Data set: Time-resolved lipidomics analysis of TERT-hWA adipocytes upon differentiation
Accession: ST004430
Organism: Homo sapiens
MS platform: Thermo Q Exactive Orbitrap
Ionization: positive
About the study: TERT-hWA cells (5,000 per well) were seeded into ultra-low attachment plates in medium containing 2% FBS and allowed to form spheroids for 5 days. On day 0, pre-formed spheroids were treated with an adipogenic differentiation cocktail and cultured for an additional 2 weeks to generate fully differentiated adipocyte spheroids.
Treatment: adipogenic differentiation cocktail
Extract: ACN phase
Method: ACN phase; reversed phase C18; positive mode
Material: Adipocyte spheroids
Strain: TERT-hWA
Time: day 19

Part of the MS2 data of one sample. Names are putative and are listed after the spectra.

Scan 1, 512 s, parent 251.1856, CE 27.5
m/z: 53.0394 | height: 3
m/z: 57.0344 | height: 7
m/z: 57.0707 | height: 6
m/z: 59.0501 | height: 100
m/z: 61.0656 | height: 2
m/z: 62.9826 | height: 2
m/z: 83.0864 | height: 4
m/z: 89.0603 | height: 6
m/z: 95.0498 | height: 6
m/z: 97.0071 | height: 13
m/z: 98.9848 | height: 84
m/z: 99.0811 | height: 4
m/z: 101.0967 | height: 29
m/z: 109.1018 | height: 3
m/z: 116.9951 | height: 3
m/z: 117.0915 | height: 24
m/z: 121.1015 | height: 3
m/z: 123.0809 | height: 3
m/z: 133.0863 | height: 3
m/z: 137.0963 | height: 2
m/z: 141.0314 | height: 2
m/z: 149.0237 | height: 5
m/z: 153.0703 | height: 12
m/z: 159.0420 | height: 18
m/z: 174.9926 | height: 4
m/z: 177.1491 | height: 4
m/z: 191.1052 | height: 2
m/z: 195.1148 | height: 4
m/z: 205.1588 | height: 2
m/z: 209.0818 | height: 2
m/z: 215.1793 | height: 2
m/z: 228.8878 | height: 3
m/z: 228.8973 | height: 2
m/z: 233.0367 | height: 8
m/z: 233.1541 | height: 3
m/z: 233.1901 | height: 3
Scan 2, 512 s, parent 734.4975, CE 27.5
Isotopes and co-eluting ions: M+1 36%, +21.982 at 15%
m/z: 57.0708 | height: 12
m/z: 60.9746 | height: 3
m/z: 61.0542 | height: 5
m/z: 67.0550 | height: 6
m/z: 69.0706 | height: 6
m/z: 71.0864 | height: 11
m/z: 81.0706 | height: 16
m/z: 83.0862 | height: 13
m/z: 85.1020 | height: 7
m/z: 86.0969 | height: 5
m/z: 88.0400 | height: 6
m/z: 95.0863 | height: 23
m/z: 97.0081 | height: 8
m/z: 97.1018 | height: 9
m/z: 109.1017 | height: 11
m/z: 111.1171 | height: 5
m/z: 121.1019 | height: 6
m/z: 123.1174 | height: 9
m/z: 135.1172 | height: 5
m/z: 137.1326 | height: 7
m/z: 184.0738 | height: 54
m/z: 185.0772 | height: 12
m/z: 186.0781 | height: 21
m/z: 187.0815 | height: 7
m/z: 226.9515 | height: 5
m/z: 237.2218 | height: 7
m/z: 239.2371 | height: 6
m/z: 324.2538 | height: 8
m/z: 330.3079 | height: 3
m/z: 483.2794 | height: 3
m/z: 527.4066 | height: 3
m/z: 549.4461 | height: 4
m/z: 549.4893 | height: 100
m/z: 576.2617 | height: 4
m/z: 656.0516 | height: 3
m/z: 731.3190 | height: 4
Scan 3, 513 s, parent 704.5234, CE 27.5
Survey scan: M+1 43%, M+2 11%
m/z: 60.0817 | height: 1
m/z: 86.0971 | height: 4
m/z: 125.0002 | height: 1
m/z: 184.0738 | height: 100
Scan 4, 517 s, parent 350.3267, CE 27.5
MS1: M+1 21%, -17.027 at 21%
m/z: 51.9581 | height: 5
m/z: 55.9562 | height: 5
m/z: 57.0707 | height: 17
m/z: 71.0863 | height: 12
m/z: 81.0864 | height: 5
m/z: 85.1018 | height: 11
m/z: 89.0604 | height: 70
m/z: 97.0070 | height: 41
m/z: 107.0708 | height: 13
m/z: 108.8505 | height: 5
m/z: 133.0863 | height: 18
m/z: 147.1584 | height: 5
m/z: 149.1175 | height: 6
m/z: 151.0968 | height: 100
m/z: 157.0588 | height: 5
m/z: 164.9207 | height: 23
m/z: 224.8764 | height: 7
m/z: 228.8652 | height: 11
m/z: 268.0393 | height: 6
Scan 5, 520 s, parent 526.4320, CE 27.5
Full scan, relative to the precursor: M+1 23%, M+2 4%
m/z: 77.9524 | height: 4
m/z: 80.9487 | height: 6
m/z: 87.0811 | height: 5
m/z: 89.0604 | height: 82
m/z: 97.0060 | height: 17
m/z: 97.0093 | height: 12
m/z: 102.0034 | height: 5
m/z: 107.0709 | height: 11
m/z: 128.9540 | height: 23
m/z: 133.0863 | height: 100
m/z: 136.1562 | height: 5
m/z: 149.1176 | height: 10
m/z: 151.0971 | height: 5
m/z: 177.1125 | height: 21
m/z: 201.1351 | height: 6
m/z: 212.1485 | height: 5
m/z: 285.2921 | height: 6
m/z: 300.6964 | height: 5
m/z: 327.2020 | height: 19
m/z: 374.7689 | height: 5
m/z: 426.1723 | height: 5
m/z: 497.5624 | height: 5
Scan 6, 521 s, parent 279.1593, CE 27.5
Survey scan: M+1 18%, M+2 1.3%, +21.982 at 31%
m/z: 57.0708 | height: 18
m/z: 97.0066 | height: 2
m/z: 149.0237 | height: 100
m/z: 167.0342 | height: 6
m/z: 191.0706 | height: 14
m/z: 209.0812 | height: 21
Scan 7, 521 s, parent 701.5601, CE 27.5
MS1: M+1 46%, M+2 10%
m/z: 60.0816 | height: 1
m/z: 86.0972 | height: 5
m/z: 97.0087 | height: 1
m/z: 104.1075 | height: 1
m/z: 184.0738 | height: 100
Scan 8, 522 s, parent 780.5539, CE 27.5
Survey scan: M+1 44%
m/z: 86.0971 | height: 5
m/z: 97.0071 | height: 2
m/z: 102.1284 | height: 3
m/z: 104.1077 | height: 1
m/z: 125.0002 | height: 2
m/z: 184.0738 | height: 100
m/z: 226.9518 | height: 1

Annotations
1 (251.1856): Likely formula C12H26O5 ([M+H]+, ion C12H27O5+).
Structure candidates for C12H26O5 [M+H]+, most likely first: Tetrapropylene glycol, CC(O)COC(C)COC(C)COC(C)CO 0.31 | 1-[2-[2-(2-hydroxypropoxy)propoxy]propoxy]propan-2-ol, CC(O)COCC(C)OCC(C)OCC(C)O 0.06 | 3-[3-[3-(3-hydroxypropoxy)propoxy]propoxy]propan-1-ol, OCCCOCCCOCCCOCCCO 0.05 | CC(O)COC(C)COCC(C)OCC(C)O 0.03 | not listed 0.55
Assigned peaks: 57.0344 C3H5O+ | 57.0707 C4H9+ | 59.0501 C3H7O+ | 89.0603 C4H9O2+ | 95.0498 C6H7O+ | 101.0967 C6H13O+ | 117.0915 C6H13O2+
2 (734.4975): Fragments are those of a phosphatidylserine. Mass fits PS 32:1, C38H72NO10P, as [M+H]+.
Assigned peaks: 57.0708 C4H9+ | 67.0550 C5H7+ | 69.0706 C5H9+ | 71.0864 C5H11+ | 81.0706 C6H9+ | 83.0862 C6H11+ | 85.1020 C6H13+ | 88.0400 C3H6NO2+ | 95.0863 C7H11+ | 97.1018 C7H13+ | 109.1017 C8H13+ | 111.1171 C8H15+ | 121.1019 C9H13+ | 123.1174 C9H15+ | 135.1172 C10H15+ | 137.1326 C10H17+ | 237.2218 C16H29O+ | 239.2371 C16H31O+ | 324.2538 C19H34NO3+ | 549.4461 C34H62O3P+ | 549.4893 C35H65O4+
3 (704.5234): [M+H]+ of PC 30:1, C38H74NO8P.
Assigned peaks: 86.0971 C5H12N+ | 184.0738 C5H15NO4P+
4 (350.3267): Likely formula C19H40O4 ([M+NH4]+, ion C19H44NO4+).
Structure candidates for C19H40O4 [M+NH4]+, most likely first: 2-[2-(2-tridecoxyethoxy)ethoxy]ethanol, CCCCCCCCCCCCCOCCOCCOCCO 0.49 | 2-[2-(2-tridecan-2-yloxyethoxy)ethoxy]ethanol, CCCCCCCCCCCC(C)OCCOCCOCCO 0.05 | not listed 0.46
Assigned peaks: 57.0707 C4H9+ | 71.0863 C5H11+ | 85.1018 C6H13+ | 107.0708 C4H11O3+ | 149.1175 C7H17O3+ | 151.0968 C6H15O4+
5 (526.4320): Likely formula C27H56O8 ([M+NH4]+, ion C27H60NO8+).
Structure candidates for C27H56O8 [M+NH4]+, most likely first: CCCCCCCCCCCCCOCCOCCOCCOCCOCCOCCOCCO 0.27 | CC(C)CCCCCCCCCCOCCOCCOCCOCCOCCOCCOCCO 0.07 | CCCCCCCCCCCC(C)OCCOCCOCCOCCOCCOCCOCCO (in silico) 0.04 | not listed 0.62
Assigned peaks: 87.0811 C5H11O+ | 107.0709 C4H11O3+ | 149.1176 C7H17O3+ | 151.0971 C6H15O4+ | 327.2020 C14H31O8+
6 (279.1593): Likely formula C16H22O4 ([M+H]+, ion C16H23O4+).
Structure candidates for C16H22O4 [M+H]+, most likely first: 2-O-pentan-2-yl 1-O-propyl benzene-1,2-dicarboxylate, CCCOC(=O)c1ccccc1C(=O)OC(C)CCC 0.06 | Dibutyl phthalate, CCCCOC(=O)c1ccccc1C(=O)OCCCC 0.04 | Diisobutyl phthalate, CC(C)COC(=O)c1ccccc1C(=O)OCC(C)C 0.03 | not listed 0.87
Assigned peaks: 57.0708 C4H9+ | 149.0237 C8H5O3+ | 167.0342 C8H7O4+ | 191.0706 C11H11O3+ | 209.0812 C11H13O4+
7 (701.5601): sphingomyelin; SM 34:2;O2; C39H77N2O6P; [M+H]+. Sum composition; the individual chains are not resolved.
Assigned peaks: 86.0972 C5H12N+ | 184.0738 C5H15NO4P+
8 (780.5539): Fragments are those of a phosphatidylcholine. Mass fits PC 36:5, C44H78NO8P, as [M+H]+. Only the total of carbons and double bonds is known.
Assigned peaks: 86.0971 C5H12N+ | 184.0738 C5H15NO4P+
